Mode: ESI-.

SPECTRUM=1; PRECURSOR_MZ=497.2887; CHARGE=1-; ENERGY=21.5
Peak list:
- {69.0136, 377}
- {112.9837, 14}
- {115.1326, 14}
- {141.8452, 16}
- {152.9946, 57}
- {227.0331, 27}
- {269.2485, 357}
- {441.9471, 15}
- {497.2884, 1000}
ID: Fragments are those of a lysophosphatidylglycerol. Mass fits LPG 17:0, C23H47O9P, as [M-H]-. RT = 3.4 min

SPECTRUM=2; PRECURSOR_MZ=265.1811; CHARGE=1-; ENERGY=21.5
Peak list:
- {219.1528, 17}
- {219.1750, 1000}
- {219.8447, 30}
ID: Composition C16H25O3-; not identified further. RT = 3.6 min

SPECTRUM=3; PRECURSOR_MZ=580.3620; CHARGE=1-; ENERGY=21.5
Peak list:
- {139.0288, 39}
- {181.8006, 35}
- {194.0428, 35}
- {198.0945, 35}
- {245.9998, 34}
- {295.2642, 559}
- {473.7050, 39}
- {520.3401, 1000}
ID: Lipid: LPC 19:1 (C27H54NO7P, [M+HCOO]-). The chain is known only by its carbons and double bonds. RT = 3.7 min

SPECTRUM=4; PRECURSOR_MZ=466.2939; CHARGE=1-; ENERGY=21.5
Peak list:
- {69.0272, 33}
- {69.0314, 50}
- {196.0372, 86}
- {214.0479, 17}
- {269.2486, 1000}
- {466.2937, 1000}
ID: Fragments are those of a lysophosphatidylethanolamine. Mass fits LPE 17:0, C22H46NO7P, as [M-H]-. The spectrum gives chain length, not branching or attachment site. RT = 3.8 min

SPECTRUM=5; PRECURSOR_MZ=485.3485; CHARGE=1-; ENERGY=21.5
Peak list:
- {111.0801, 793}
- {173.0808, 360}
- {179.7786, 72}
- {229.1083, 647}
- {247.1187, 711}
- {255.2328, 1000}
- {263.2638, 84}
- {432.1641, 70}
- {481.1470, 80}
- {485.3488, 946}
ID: Composition C27H49O7-; not identified further. Class: Glycerolipids. RT = 6.7 min

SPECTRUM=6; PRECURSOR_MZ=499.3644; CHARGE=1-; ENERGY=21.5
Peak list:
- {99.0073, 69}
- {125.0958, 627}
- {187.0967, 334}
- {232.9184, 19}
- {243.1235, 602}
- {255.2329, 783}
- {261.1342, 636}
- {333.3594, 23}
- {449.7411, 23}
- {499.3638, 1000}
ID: Composition C28H51O7-; not identified further. Class: Glycerolipids. RT = 7.0 min

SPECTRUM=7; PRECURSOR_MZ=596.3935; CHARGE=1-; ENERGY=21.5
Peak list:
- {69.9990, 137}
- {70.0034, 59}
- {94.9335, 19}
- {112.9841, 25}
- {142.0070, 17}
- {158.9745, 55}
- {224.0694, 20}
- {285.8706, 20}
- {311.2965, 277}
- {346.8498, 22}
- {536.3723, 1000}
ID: [M+HCOO]- of LPC 20:0, C28H58NO7P (rule-based lipid annotation). The spectrum gives chain length, not branching or attachment site. RT = 7.1 min

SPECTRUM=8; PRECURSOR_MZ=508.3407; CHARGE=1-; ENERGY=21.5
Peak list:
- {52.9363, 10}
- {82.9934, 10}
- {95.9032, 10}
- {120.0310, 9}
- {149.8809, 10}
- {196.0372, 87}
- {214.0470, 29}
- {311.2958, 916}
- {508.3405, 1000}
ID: lysophosphatidylethanolamine; LPE 20:0; C25H52NO7P; [M-H]-. The spectrum gives chain length, not branching or attachment site. RT = 7.3 min

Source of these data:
Source: Solanum lycopersicum
Mass spectrometer: Thermo Q Exactive Plus Orbitrap
Strain: Moneymaker
Treatment: control (no waterlogging)
Method: C30 reversed phase, negative mode
Extract: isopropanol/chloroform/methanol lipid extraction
Material: roots
Sample: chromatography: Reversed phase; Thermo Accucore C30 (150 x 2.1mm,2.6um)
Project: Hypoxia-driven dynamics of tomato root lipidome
